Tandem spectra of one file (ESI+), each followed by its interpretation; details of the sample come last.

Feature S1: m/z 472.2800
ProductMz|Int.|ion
133.086|100|C6H13O3+
89.061|97|C4H9O2+
111.045|92|C6H7O2+
155.071|82|C8H11O3+
455.252|76|C20H39O11+ (loss of NH3)
99.046|65|
309.138|64|
305.164|34|
87.045|34|C4H7O2+
137.063|31|
243.130|28|
129.055|25|C6H9O3+
125.062|25|
131.071|22|C6H11O3+
177.112|22|C8H17O4+
173.082|22|
261.137|20|
175.098|20|
327.148|19|
134.092|16|
83.049|16|C5H7O+
112.049|16|
-> Composition C20H42NO11+; not identified further. Elutes at 3.5 min.

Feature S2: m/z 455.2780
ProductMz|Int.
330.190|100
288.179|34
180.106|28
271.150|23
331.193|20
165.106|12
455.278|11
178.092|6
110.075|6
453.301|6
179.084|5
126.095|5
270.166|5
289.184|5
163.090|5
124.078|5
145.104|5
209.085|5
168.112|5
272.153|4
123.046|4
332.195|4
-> No confident match or formula. Elutes at 4.4 min.

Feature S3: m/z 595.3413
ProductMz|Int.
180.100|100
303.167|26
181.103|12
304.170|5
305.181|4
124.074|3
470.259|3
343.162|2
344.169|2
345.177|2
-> Unassigned. Elutes at 5.5 min.

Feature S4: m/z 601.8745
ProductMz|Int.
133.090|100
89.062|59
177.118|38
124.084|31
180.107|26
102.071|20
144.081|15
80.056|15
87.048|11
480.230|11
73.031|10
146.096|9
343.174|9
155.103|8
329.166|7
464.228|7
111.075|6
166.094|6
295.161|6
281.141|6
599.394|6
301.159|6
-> Unknown. Elutes at 4.4 min.

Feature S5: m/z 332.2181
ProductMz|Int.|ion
173.129|100|C8H17N2O2+
127.123|23|C7H15N2+
112.114|17|
110.097|15|C7H12N+
332.217|9|precursor
86.095|7|C5H12N+
174.132|6|
156.103|5|
123.080|5|
181.052|5|
175.086|5|C10H11N2O+
98.097|5|C6H12N+
109.064|5|C7H9O+
226.027|5|
144.104|4|
-> Likely formula C15H29N3O5 ([M+H]+, ion C15H30N3O5+). Elutes at 2.8 min.

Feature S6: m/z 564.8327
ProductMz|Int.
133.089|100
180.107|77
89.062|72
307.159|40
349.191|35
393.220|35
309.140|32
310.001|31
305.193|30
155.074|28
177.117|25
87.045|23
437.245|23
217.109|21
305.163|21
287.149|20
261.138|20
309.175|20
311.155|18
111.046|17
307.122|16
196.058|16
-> Not annotated. Elutes at 4.1 min.

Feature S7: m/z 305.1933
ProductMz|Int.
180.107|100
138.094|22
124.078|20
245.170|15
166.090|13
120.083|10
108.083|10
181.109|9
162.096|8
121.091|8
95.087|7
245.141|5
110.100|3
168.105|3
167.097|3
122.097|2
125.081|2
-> Unknown. Elutes at 4.2 min.

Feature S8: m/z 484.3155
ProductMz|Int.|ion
484.315|100|precursor
156.081|40|C11H10N+
110.074|23|
438.310|16|C27H40N3O2+ (loss of CH2O2)
345.153|7|
180.107|6|
193.128|5|
439.310|5|
211.140|4|
466.303|3|C28H40N3O3+ (loss of H2O)
440.319|3|
157.085|2|
157.126|2|
111.078|2|
112.090|2|
349.148|2|
420.297|2|
168.069|2|
182.086|2|
95.063|1|
269.201|1|
157.107|1|
-> Formula only (level 4): ion C28H42N3O4+; adduct uncertain. Elutes at 4.3 min.

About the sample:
Source: Homo sapiens
Acquired on: maXis
Sample metadata: extract: 90% ethanol, resuspended in 50% methanol; method: C18 RP-UHPLC, positive ESI, Bruker maXis Impact HD; material: feces (swab extract)
Data set: feeding study
